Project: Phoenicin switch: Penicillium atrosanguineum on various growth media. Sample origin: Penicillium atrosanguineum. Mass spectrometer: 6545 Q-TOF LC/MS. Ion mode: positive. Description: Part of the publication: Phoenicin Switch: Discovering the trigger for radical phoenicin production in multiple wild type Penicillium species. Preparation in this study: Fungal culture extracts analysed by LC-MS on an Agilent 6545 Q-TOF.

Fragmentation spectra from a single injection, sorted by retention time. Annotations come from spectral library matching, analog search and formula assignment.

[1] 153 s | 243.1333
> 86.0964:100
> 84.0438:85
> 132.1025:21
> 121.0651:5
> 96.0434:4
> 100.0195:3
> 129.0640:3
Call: The ion is C11H19N2O4+. Estimated probability 1.00.
Assigned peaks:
132.1025 = C6H14NO2+
121.0651 = C8H9O+
96.0434 = C5H6NO+
86.0964 = C5H12N+
84.0438 = C4H6NO+

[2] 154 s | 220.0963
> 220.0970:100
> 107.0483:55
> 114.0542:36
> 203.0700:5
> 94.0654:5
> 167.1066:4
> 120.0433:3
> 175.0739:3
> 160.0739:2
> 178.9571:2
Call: Ion formula probably C12H14NO3+. Estimated probability 0.74.
Assigned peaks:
220.0970 = precursor
203.0700 = C12H11O3+
120.0433 = C7H6NO+
114.0542 = C5H8NO2+
107.0483 = C7H7O+
94.0654 = C6H8N+

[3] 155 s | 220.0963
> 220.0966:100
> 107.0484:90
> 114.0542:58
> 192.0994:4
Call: Ion formula probably C12H14NO3+. Estimated probability 0.74.
Assigned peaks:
220.0966 = precursor
114.0542 = C5H8NO2+
107.0484 = C7H7O+

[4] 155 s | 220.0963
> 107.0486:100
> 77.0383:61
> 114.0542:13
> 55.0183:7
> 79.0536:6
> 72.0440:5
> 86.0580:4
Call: Ion formula probably C12H14NO3+. Estimated probability 0.74.
Assigned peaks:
114.0542 = C5H8NO2+
107.0486 = C7H7O+
79.0536 = C6H7+
77.0383 = C6H5+
72.0440 = C3H6NO+
55.0183 = C3H3O+

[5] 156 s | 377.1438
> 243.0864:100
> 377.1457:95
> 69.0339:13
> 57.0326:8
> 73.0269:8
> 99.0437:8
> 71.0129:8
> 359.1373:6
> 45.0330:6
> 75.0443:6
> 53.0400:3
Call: [M+H]+, C17H20N4O6, Cc1cc2nc3c(O)nc(=O)nc-3n(CC(O)C(O)C(O)CO)c2cc1C, Riboflavin [level 2].
Assigned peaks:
377.1457 = precursor
99.0437 = C5H7O2+
75.0443 = C3H7O2+
71.0129 = C3H3O2+
69.0339 = C4H5O+
57.0326 = C3H5O+

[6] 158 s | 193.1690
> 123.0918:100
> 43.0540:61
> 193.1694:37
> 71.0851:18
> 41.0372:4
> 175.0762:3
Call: The ion is C12H21N2+. Estimated probability 0.99.
Assigned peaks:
193.1694 = precursor
123.0918 = C7H11N2+
71.0851 = C5H11+
43.0540 = C3H7+

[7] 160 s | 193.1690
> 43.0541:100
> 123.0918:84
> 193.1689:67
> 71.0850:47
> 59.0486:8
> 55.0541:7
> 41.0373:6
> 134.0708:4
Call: The ion is C12H21N2+. Estimated probability 0.99.
Assigned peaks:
193.1689 = precursor
123.0918 = C7H11N2+
71.0850 = C5H11+
55.0541 = C4H7+
43.0541 = C3H7+

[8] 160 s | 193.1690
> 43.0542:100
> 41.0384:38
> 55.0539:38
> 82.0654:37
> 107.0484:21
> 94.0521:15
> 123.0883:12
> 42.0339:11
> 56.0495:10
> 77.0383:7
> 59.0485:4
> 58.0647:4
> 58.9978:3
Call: Ion formula probably C12H21N2+. Estimated probability 0.88.
Assigned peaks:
94.0521 = C5H6N2+•
82.0654 = C5H8N+
77.0383 = C6H5+
58.0647 = C3H8N+
56.0495 = C3H6N+
55.0539 = C4H7+
43.0542 = C3H7+
42.0339 = C2H4N+
41.0384 = C3H5+
